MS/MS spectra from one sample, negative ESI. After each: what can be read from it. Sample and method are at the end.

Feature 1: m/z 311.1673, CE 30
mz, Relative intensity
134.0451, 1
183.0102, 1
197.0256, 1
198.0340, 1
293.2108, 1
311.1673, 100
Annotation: Ion formula C17H27O3S-; adduct and structure open. Likely class: Benzene and substituted derivatives. RT 12.5 min.
Assigned peaks: 311.1673: C17H27O3S- (precursor); 198.0340: C9H10O3S-•; 197.0256: C9H9O3S- loss of C8H18; 183.0102: C8H7O3S- loss of C9H20

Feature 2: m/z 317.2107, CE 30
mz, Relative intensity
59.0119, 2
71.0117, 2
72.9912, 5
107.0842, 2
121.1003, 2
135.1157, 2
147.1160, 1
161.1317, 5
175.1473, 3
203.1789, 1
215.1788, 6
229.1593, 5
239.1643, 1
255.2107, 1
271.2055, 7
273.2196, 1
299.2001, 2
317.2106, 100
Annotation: Ion formula C20H29O3-; adduct and structure open. RT 12.5 min.
Assigned peaks: 317.2106: C20H29O3- (precursor); 299.2001: C20H27O2- loss of H2O; 271.2055: C19H27O- loss of CH2O2; 255.2107: C19H27- loss of CH2O3; 239.1643: C14H23O3- loss of C6H6; 229.1593: C16H21O- loss of C4H8O2; 215.1788: C16H23- loss of C4H6O3; 203.1789: C15H23- loss of C5H6O3; 175.1473: C13H19- loss of C7H10O3; 161.1317: C12H17- loss of C8H12O3; 147.1160: C11H15- loss of C9H14O3

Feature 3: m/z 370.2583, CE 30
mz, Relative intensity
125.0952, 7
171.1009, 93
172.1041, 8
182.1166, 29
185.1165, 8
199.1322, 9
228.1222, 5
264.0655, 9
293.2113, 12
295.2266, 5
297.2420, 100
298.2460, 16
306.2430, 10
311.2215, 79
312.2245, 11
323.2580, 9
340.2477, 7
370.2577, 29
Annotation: Likely formula C20H37NO5 ([M-H]-, ion C20H36NO5-). RT 12.5 min.
Assigned peaks: 370.2577: C20H36NO5- (precursor); 340.2477: C19H34NO4- loss of CH2O; 311.2215: C18H31O4- loss of C2H5NO; 297.2420: C18H33O3- loss of C2H3NO2; 295.2266: C18H31O3- loss of C2H5NO2; 228.1222: C11H18NO4- loss of C9H18O; 199.1322: C11H19O3- loss of C9H17NO2; 185.1165: C10H17O3- loss of C10H19NO2; 182.1166: C10H16NO2- loss of C10H20O3; 171.1009: C9H15O3- loss of C11H21NO2

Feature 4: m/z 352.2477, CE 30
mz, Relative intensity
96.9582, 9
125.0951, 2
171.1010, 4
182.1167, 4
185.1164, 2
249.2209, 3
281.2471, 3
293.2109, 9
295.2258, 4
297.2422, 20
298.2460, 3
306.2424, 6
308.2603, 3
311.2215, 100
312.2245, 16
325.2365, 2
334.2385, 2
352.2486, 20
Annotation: Ion formula C20H34NO4-; adduct and structure open. RT 12.5 min.
Assigned peaks: 352.2486: C20H34NO4- (precursor); 311.2215: C18H31O4- loss of C2H3N; 306.2424: C19H32NO2- loss of CH2O2; 297.2422: C18H33O3- loss of C2HNO; 295.2258: C18H31O3- loss of C2H3NO; 293.2109: C18H29O3- loss of C2H5NO; 182.1167: C10H16NO2- loss of C10H18O2

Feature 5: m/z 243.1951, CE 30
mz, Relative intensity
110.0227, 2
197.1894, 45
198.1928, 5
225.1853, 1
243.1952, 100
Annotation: Ion formula C14H27O3-; adduct and structure open. RT 12.5 min.
Assigned peaks: 243.1952: C14H27O3- (precursor); 197.1894: C13H25O- loss of CH2O2

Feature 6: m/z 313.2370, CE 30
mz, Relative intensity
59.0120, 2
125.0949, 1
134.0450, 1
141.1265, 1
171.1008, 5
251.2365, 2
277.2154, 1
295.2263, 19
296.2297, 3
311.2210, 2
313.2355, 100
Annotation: Likely formula C18H34O4 ([M-H]-, ion C18H33O4-). RT 12.5 min.
Assigned peaks: 313.2355: C18H33O4- (precursor); 295.2263: C18H31O3- loss of H2O; 277.2154: C18H29O2- loss of 2 H2O; 251.2365: C17H31O- loss of CH2O3; 171.1008: C9H15O3- loss of C9H18O

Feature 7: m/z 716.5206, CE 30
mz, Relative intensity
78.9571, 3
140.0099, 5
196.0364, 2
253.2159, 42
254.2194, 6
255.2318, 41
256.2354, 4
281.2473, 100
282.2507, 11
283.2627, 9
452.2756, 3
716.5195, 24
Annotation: Fragments are those of a phosphatidylethanolamine. Mass fits PE 16:0_18:1, C39H76NO8P, as [M-H]-. Double-bond positions are not determined. RT 12.5 min.
Assigned peaks: 716.5195: C39H75NO8P- (precursor); 283.2627: C18H35O2-; 281.2473: C18H33O2-; 255.2318: C16H31O2-; 253.2159: C16H29O2-; 140.0099: C2H7NO4P-

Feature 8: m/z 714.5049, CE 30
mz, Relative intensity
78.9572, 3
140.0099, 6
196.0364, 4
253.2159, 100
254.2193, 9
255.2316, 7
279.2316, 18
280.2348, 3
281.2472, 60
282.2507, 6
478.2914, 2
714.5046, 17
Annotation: Head-group and chain ions give phosphatidylethanolamine: PE 16:1_18:1, C39H74NO8P, [M-H]-. RT 12.5 min.
Assigned peaks: 714.5046: C39H73NO8P- (precursor); 281.2472: C18H33O2-; 279.2316: C18H31O2-; 255.2316: C16H31O2-; 253.2159: C16H29O2-; 196.0364: C5H11NO5P-

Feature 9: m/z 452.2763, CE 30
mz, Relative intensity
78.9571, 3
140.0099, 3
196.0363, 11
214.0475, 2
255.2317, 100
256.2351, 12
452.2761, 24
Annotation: Fragments are those of a lysophosphatidylethanolamine. Mass fits LPE 16:0, C21H44NO7P, as [M-H]-. The spectrum gives chain length, not branching or attachment site. RT 12.6 min.
Assigned peaks: 452.2761: C21H43NO7P- (precursor); 255.2317: C16H31O2- loss of C5H12NO5P; 196.0363: C5H11NO5P-

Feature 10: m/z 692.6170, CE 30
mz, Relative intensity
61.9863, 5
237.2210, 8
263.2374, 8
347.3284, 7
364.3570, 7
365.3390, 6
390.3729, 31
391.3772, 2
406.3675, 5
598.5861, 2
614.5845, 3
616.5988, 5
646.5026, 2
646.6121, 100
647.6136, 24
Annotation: Ion formula C43H82NO5-; adduct and structure open. RT 12.6 min.
Assigned peaks: 646.6121: C42H80NO3- loss of CH2O2; 616.5988: C41H78NO2- loss of C2H4O3; 406.3675: C26H48NO2-; 364.3570: C24H46NO-; 237.2210: C16H29O-

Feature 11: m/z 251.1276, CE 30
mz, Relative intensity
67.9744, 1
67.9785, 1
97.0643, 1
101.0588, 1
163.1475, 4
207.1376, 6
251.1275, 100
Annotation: Likely formula C14H20O4 ([M-H]-, ion C14H19O4-). RT 12.6 min.
Assigned peaks: 251.1275: C14H19O4- (precursor); 207.1376: C13H19O2- loss of CO2; 163.1475: C12H19- loss of C2O4; 97.0643: C6H9O- loss of C8H10O3

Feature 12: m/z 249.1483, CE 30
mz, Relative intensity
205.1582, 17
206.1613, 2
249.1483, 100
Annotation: Likely formula C15H22O3 ([M-H]-, ion C15H21O3-). RT 12.6 min.
Assigned peaks: 249.1483: C15H21O3- (precursor); 205.1582: C14H21O- loss of CO2

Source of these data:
Organism or sample type: Homo sapiens
Method: negative mode, HSS T3 reversed phase
Material: colorectal cancer cells
Treatment: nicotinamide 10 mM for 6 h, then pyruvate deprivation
Time: 72 h pyruvate deprivation
Strain: RKO
Genotype: SIRT3 knockdown (shSIRT3)
Title: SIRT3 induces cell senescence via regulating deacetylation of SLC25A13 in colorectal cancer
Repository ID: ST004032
